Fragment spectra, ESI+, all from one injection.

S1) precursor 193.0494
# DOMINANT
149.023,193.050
The ion is C10H9O4+. Retention 653 s.
Peak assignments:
  193.050 C10H9O4+ precursor
  149.023 C8H5O3+ loss of C2H4O

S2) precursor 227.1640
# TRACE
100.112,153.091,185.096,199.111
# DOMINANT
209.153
Ion C13H23O3+, likely [M+H]+ of C13H22O3; structure open. Retention 673 s.
Peak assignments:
  209.153 C13H21O2+ loss of H2O
  153.091 C9H13O2+ loss of C4H10O
Candidates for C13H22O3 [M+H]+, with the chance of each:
  5-heptyl-5-hydroxy-3,4-dimethylfuran-2-one, CCCCCCCC1(O)OC(=O)C(C)=C1C: 0.19
  3-(1-Hydroxyoctyl)-5-methyl-2(5H)-furanone, CCCCCCCC(O)C1=CC(C)OC1=O: 0.08
  2-hydroxy-3-nonyl-2H-furan-5-one, CCCCCCCCCC1=CC(=O)OC1O: 0.05
  other: 0.68

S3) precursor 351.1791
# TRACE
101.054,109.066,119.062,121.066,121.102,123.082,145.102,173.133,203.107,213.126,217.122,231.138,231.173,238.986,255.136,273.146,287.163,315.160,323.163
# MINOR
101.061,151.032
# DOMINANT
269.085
Not annotated. Retention 679 s.

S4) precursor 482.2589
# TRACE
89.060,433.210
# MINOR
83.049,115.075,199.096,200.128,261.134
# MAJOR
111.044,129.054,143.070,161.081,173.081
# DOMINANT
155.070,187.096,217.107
Ion C21H40NO11+, likely [M+NH4]+ of C21H36O11; structure open. Retention 686 s.
Peak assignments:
  261.134 C12H21O6+
  217.107 C10H17O5+
  200.128 C10H18NO3+
  199.096 C10H15O4+
  187.096 C9H15O4+
  173.081 C8H13O4+
  161.081 C7H13O4+
  155.070 C8H11O3+
  143.070 C7H11O3+
  129.054 C6H9O3+
  115.075 C6H11O2+
  111.044 C6H7O2+
  83.049 C5H7O+

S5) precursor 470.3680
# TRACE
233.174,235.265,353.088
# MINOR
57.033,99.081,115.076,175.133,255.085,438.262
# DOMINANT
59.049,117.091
Ion C23H52NO8+, likely [M+NH4]+ of C23H48O8; structure open. Class: Organooxygen compounds. Retention 686 s.
Peak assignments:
  175.133 C9H19O3+
  117.091 C6H13O2+
  115.076 C6H11O2+
  99.081 C6H11O+
  59.049 C3H7O+
  57.033 C3H5O+
Candidates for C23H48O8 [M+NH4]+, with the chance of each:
  CCOCC(C)OCC(C)OCC(C)OCC(C)OCC(C)OCC(C)OCC(C)O: 0.19
  CCOC(C)COC(C)COC(C)COC(C)COC(C)COC(C)COC(C)CO: 0.18
  other: 0.63

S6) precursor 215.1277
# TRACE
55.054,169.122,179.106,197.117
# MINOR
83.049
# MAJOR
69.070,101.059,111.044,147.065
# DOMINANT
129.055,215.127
Ion C11H19O4+, likely [M+H]+ of C11H18O4; structure open. Retention 697 s.
Peak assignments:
  215.127 C11H19O4+ precursor
  147.065 C6H11O4+ loss of C5H8
  129.055 C6H9O3+ loss of C5H10O
  111.044 C6H7O2+
  101.059 C5H9O2+
  83.049 C5H7O+
  69.070 C5H9+
Candidates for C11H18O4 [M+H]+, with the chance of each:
  3,3-dimethyl-1,5-dioxacycloundecane-6,11-dione, CC1(C)COC(=O)CCCCC(=O)OC1: 0.09
  1,7-dioxacyclotridecane-8,13-dione, O=C1CCCCC(=O)OCCCCCO1: 0.09
  other: 0.82

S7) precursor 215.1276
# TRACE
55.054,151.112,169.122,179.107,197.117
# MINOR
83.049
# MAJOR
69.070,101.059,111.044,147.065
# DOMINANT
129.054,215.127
Ion C11H19O4+, likely [M+H]+ of C11H18O4; structure open. Retention 698 s.
Peak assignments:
  215.127 C11H19O4+ precursor
  147.065 C6H11O4+ loss of C5H8
  129.054 C6H9O3+ loss of C5H10O
  111.044 C6H7O2+
  101.059 C5H9O2+
  83.049 C5H7O+
  69.070 C5H9+
Candidates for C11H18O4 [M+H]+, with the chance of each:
  3,3-dimethyl-1,5-dioxacycloundecane-6,11-dione, CC1(C)COC(=O)CCCCC(=O)OC1: 0.09
  1,7-dioxacyclotridecane-8,13-dione, O=C1CCCCC(=O)OCCCCCO1: 0.09
  other: 0.82

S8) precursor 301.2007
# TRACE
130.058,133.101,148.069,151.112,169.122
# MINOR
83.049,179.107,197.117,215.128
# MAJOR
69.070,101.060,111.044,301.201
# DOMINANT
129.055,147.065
The ion is C16H29O5+. Retention 708 s.
Peak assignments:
  301.201 C16H29O5+ precursor
  215.128 C11H19O4+ loss of C5H10O
  197.117 C11H17O3+
  147.065 C6H11O4+
  129.055 C6H9O3+
  111.044 C6H7O2+
  101.060 C5H9O2+
  83.049 C5H7O+
  69.070 C5H9+

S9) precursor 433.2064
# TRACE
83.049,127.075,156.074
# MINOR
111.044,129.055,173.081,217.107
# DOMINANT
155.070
The ion is C20H33O10+. Class: Carboxylic acids and derivatives. Retention 712 s.
Peak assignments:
  217.107 C10H17O5+
  173.081 C8H13O4+
  155.070 C8H11O3+
  129.055 C6H9O3+
  127.075 C7H11O2+
  111.044 C6H7O2+

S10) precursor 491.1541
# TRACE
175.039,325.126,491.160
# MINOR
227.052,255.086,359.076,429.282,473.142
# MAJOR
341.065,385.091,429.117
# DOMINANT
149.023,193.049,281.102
The ion is C24H27O11+. Class: Carboxylic acids and derivatives. Retention 714 s.
Peak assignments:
  473.142 C24H25O10+ loss of H2O
  429.117 C22H21O9+ loss of C2H6O2
  385.091 C20H17O8+
  359.076 C18H15O8+
  341.065 C18H13O7+
  281.102 C14H17O6+
  255.086 C12H15O6+
  193.049 C10H9O4+
  175.039 C10H7O3+
  149.023 C8H5O3+

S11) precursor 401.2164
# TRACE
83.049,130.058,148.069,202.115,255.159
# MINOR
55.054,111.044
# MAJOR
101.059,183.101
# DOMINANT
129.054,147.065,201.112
The ion is C20H33O8+. Retention 718 s.
Peak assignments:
  201.112 C10H17O4+
  183.101 C10H15O3+
  147.065 C6H11O4+
  129.054 C6H9O3+
  111.044 C6H7O2+
  101.059 C5H9O2+
  55.054 C4H7+

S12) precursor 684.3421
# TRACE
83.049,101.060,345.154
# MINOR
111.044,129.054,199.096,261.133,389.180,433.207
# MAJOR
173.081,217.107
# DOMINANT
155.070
Ion C30H54NO16+, likely [M+NH4]+ of C30H50O16; structure open. Class: Carboxylic acids and derivatives. Retention 738 s.
Peak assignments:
  433.207 C20H33O10+
  389.180 C18H29O9+
  261.133 C12H21O6+
  217.107 C10H17O5+
  199.096 C10H15O4+
  173.081 C8H13O4+
  155.070 C8H11O3+
  129.054 C6H9O3+
  111.044 C6H7O2+

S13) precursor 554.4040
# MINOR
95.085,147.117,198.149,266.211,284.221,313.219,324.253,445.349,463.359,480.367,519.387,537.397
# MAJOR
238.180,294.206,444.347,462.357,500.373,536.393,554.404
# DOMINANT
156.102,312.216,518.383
The ion is C31H56NO7+. Retention 747 s.
Peak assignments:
  554.404 C31H56NO7+ precursor
  536.393 C31H54NO6+ loss of H2O
  518.383 C31H52NO5+ loss of 2 H2O
  500.373 C31H50NO4+ loss of 3 H2O
  480.367 C28H50NO5+ loss of C3H6O2
  462.357 C28H48NO4+ loss of C3H8O3
  444.347 C28H46NO3+
  324.253 C19H34NO3+
  312.216 C17H30NO4+
  294.206 C17H28NO3+
  284.221 C16H30NO3+
  266.211 C16H28NO2+
  238.180 C14H24NO2+
  198.149 C11H20NO2+
  156.102 C8H14NO2+
  147.117 C11H15+
  95.085 C7H11+

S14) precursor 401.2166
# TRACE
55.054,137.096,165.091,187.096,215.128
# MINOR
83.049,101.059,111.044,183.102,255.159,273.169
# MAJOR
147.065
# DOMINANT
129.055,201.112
The ion is C20H33O8+. Retention 757 s.
Peak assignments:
  273.169 C14H25O5+
  255.159 C14H23O4+
  215.128 C11H19O4+
  201.112 C10H17O4+
  183.102 C10H15O3+
  147.065 C6H11O4+
  129.055 C6H9O3+
  111.044 C6H7O2+
  101.059 C5H9O2+
  83.049 C5H7O+

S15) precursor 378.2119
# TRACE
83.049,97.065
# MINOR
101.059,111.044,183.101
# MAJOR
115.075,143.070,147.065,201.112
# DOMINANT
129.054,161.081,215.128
Ion C17H32NO8+, likely [M+NH4]+ of C17H28O8; structure open. Class: Carboxylic acids and derivatives. Retention 767 s.
Peak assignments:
  215.128 C11H19O4+
  201.112 C10H17O4+
  183.101 C10H15O3+
  161.081 C7H13O4+
  147.065 C6H11O4+
  143.070 C7H11O3+
  129.054 C6H9O3+
  115.075 C6H11O2+
  111.044 C6H7O2+
  101.059 C5H9O2+
Candidates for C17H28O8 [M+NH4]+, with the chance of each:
  COC(=O)CCCCC(=O)OCCCCOC(=O)CCCCC(=O)O (in silico): 0.07
  O=C(O)CCCCCC(=O)OCCCCOC(=O)CCCCC(=O)O (in silico): 0.04
  other: 0.89

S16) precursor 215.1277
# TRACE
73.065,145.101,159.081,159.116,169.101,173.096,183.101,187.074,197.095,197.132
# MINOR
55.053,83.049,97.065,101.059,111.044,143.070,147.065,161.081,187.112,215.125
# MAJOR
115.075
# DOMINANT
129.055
The ion is C11H19O4+. Retention 770 s.
Peak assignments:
  215.125 C11H19O4+ precursor
  183.101 C10H15O3+ loss of CH4O
  161.081 C7H13O4+ loss of C4H6
  147.065 C6H11O4+ loss of C5H8
  143.070 C7H11O3+ loss of C4H8O
  129.055 C6H9O3+ loss of C5H10O
  115.075 C6H11O2+
  111.044 C6H7O2+
  101.059 C5H9O2+
  97.065 C6H9O+
  83.049 C5H7O+
  55.053 C4H7+

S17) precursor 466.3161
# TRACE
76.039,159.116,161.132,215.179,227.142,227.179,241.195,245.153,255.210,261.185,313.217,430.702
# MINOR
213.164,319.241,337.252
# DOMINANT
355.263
Level 3: C26H43NO6 | [M+H]+ | CC(CCC(=O)O)C1CCC2C3C(O)CC4CC(NCC(=O)O)CCC4(C)C3CC(O)C12C or isomer. Retention 773 s.
Peak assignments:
  355.263 C24H35O2+
  337.252 C24H33O+
  319.241 C24H31+
  261.185 C17H25O2+
  245.153 C16H21O2+
  241.195 C18H25+
  227.179 C17H23+
  227.142 C16H19O+
  213.164 C16H21+
  161.132 C12H17+
  159.116 C12H15+
  76.039 C2H6NO2+

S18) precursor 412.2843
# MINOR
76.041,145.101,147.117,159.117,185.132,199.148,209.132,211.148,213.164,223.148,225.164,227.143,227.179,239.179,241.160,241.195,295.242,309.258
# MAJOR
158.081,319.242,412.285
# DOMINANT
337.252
The ion is C26H38NO3+. Class: Steroids and steroid derivatives. Retention 783 s.
Peak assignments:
  412.285 C26H38NO3+ precursor
  337.252 C24H33O+ loss of C2H5NO2
  319.242 C24H31+ loss of C2H7NO3
  309.258 C23H33+
  295.242 C22H31+
  241.195 C18H25+
  239.179 C18H23+
  227.179 C17H23+
  227.143 C16H19O+
  225.164 C17H21+
  223.148 C17H19+
  213.164 C16H21+
  211.148 C16H19+
  209.132 C16H17+
  199.148 C15H19+
  185.132 C14H17+
  159.117 C12H15+
  158.081 C7H12NO3+
  147.117 C11H15+
  145.101 C11H13+

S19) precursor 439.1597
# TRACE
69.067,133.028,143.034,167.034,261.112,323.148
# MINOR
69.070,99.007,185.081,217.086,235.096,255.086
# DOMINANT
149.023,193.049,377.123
The ion is C21H27O10+. Retention 785 s.
Peak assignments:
  377.123 C19H21O8+ loss of C2H6O2
  255.086 C12H15O6+
  235.096 C13H15O4+
  217.086 C13H13O3+
  193.049 C10H9O4+
  185.081 C9H13O4+
  167.034 C8H7O4+
  149.023 C8H5O3+
  133.028 C8H5O2+
  99.007 C4H3O3+
  69.070 C5H9+

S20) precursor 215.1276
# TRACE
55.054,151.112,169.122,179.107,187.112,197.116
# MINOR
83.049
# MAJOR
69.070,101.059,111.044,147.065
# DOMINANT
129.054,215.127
Ion C11H19O4+, likely [M+H]+ of C11H18O4; structure open. Retention 790 s.
Peak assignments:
  215.127 C11H19O4+ precursor
  147.065 C6H11O4+ loss of C5H8
  129.054 C6H9O3+ loss of C5H10O
  111.044 C6H7O2+
  101.059 C5H9O2+
  83.049 C5H7O+
  69.070 C5H9+
Candidates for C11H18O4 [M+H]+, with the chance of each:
  3,3-dimethyl-1,5-dioxacycloundecane-6,11-dione, CC1(C)COC(=O)CCCCC(=O)OC1: 0.09
  1,7-dioxacyclotridecane-8,13-dione, O=C1CCCCC(=O)OCCCCCO1: 0.09
  other: 0.82

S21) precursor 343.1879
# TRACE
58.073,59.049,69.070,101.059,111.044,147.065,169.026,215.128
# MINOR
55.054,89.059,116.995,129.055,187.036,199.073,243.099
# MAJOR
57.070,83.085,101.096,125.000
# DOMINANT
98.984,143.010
Ion C14H32O7P+, likely [M+H]+ of C14H31O7P; structure open. Class: Organic phosphoric acids and derivatives. Retention 791 s.
Peak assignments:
  243.099 C8H20O6P+
  215.128 C11H19O4+
  199.073 C6H16O5P+
  187.036 C4H12O6P+
  143.010 C2H8O5P+
  129.055 C6H9O3+
  125.000 C2H6O4P+
  101.096 C6H13O+
  101.059 C5H9O2+
  98.984 H4O4P+
  89.059 C4H9O2+
  83.085 C6H11+
  59.049 C3H7O+
  57.070 C4H9+
  55.054 C4H7+
Candidates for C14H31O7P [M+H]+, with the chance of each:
  bis(2-butoxyethyl) 2-hydroxyethyl phosphate, CCCCOCCOP(=O)(OCCO)OCCOCCCC: 0.30
  CCCCOCCOCCOP(=O)(O)OCCOCCCC (in silico): 0.11
  other: 0.59

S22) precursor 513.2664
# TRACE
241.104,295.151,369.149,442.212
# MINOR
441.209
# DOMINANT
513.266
Ion C24H42NaO10+, likely [M+Na]+ of C24H42O10; structure open. Retention 800 s.
Peak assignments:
  513.266 C24H42NaO10+ precursor
  441.209 C20H34NaO9+ loss of C4H8O
  295.151 C14H24NaO5+
  241.104 C10H18NaO5+
Candidates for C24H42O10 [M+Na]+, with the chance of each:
  O=C(CCCCC(=O)OCCCCOC(=O)CCCCC(=O)OCCCCO)OCCCCO: 0.14
  other: 0.86

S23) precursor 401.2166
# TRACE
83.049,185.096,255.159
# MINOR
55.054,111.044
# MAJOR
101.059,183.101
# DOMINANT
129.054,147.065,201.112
The ion is C20H33O8+. Class: Carboxylic acids and derivatives. Retention 803 s.
Peak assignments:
  201.112 C10H17O4+
  183.101 C10H15O3+
  147.065 C6H11O4+
  129.054 C6H9O3+
  111.044 C6H7O2+
  101.059 C5H9O2+
  55.054 C4H7+

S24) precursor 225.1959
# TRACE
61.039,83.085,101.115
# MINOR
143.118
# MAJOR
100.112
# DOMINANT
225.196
Best structure, with high confidence: Dicyclohexylurea, O=C(NC1CCCCC1)NC1CCCCC1 (C13H24N2O, [M+H]+). Class: Organic carbonic acids and derivatives. Retention 816 s.
Peak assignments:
  225.196 C13H25N2O+ precursor
  143.118 C7H15N2O+ loss of C6H10
  100.112 C6H14N+
  83.085 C6H11+
Candidates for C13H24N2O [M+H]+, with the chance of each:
  Dicyclohexylurea, O=C(NC1CCCCC1)NC1CCCCC1: 0.98
  other: 0.02

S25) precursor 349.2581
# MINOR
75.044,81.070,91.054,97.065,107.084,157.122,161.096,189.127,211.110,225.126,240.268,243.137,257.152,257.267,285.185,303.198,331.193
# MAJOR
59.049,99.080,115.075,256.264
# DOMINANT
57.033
The ion is C18H37O6+. Class: Organooxygen compounds. Retention 823 s.
Peak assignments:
  189.127 C13H17O+
  161.096 C11H13O+
  157.122 C9H17O2+
  115.075 C6H11O2+
  99.080 C6H11O+
  97.065 C6H9O+
  91.054 C7H7+
  81.070 C6H9+
  75.044 C3H7O2+
  59.049 C3H7O+
  57.033 C3H5O+
Candidates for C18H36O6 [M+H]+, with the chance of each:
  C=CCOCC(C)OCC(C)OCC(C)OCC(C)OCC(C)O: 0.06
  C=CCOC(C)COC(C)COC(C)COC(C)COC(C)CO: 0.06
  other: 0.88

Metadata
Source given for the study: environmental samples
Acquired on: Q Exactive
Preparation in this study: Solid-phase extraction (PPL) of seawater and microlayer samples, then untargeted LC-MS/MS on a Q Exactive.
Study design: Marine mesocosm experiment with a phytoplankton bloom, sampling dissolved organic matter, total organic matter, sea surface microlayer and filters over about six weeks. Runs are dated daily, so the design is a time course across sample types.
Material: total organic matter
Extract: solid-phase extraction (PPL)
Setting: seaspray mesocosm
Title: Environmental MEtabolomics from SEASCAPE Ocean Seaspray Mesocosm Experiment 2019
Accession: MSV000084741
